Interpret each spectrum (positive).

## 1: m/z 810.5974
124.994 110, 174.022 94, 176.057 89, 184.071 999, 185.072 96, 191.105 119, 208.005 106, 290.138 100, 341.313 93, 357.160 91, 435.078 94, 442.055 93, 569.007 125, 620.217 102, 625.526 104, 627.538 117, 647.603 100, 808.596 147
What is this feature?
[M+H]+ of PC 38:4, C46H84NO8P (rule-based lipid annotation). RT = 409 s.
Annotated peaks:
- 191.105 C12H15O2+
- 290.138 C16H20NO4+
- 627.538 C41H71O4+

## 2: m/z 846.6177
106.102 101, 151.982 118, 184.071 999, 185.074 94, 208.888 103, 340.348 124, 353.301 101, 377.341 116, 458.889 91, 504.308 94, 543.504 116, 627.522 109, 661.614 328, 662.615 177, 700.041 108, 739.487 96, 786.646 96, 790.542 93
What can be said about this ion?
phosphatidylserine; PS 40:1; C46H88NO10P; [M+H]+. Only the total of carbons and double bonds is known. RT = 442 s.
Annotated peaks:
- 151.982 C2H2NO7+
- 353.301 C22H41O3+
- 377.341 C25H45O2+
- 504.308 C25H47NO7P+
- 627.522 C37H71O7+
- 661.614 C43H81O4+
- 662.615 C39H85NO4P+

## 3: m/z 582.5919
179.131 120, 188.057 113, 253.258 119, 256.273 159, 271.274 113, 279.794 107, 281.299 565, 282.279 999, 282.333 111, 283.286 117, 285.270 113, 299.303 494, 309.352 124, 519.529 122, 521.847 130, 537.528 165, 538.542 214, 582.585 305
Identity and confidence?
Composition C36H76N3O2+; not identified further. This ion alone may not settle the call. RT = 642 s.
Annotated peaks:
- 256.273 C15H34N3+
- 271.274 C16H35N2O+
- 282.279 C18H36NO+
- 299.303 C18H39N2O+
- 309.352 C22H45+
- 582.585 C36H76N3O2+ precursor

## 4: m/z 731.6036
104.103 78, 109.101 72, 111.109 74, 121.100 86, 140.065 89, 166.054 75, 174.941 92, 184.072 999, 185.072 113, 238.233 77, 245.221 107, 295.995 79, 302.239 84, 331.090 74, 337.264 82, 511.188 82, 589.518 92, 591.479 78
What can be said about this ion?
sphingomyelin; SM 36:1;O2; C41H83N2O6P; [M+H]+. RT = 425 s.
Annotated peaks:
- 109.101 C8H13+
- 121.100 C9H13+
- 245.221 C13H29N2O2+
- 591.479 C32H68N2O5P+

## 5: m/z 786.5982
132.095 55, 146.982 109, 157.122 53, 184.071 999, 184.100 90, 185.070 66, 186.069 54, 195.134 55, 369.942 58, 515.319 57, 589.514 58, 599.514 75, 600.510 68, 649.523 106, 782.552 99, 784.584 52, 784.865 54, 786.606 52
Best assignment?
Composition C44H85NO8P+; not identified further. RT = 745 s.
Annotated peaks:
- 157.122 C9H17O2+
- 589.514 C38H69O4+
- 599.514 C36H72O4P+
- 600.510 C35H71NO4P+
- 649.523 C43H69O4+
- 786.606 C44H85NO8P+ precursor

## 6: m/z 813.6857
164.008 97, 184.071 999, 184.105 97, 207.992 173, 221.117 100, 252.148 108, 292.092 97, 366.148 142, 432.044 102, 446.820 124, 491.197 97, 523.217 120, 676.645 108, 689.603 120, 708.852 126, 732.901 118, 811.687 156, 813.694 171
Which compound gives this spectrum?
sphingomyelin; SM 42:2;O2; C47H93N2O6P; [M+H]+. RT = 409 s.
Annotated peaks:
- 221.117 C13H17O3+
- 292.092 C11H19NO6P+

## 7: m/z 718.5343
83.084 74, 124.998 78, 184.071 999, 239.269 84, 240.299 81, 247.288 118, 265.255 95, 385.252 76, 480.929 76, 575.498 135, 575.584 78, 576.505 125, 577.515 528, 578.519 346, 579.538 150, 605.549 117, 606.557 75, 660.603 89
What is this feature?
Composition C39H77NO8P+; not identified further. RT = 632 s.
Annotated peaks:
- 83.084 C6H11+
- 124.998 C2H6O4P+
- 575.498 C37H67O4+
- 576.505 C33H71NO4P+
- 577.515 C37H69O4+

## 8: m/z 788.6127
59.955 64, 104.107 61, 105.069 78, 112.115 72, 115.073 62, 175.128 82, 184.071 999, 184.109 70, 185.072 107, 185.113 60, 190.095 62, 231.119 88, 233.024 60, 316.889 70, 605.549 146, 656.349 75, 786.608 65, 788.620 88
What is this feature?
Composition C44H87NO8P+; not identified further. RT = 400 s.
Annotated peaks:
- 104.107 C5H14NO+
- 105.069 C8H9+
- 184.109 C6H19NO3P+
- 605.549 C39H73O4+
- 788.620 C44H87NO8P+ precursor

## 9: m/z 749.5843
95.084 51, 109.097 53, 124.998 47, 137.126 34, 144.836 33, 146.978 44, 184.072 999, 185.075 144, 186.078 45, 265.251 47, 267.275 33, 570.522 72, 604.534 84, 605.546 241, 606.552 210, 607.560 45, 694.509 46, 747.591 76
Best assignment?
Not annotated. RT = 557 s

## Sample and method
Instrument: maXis
Study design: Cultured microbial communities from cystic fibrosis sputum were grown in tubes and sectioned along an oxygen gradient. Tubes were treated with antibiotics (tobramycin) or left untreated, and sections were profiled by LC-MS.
Run type: blank
Data set: 3D WinCF Tubes
MassIVE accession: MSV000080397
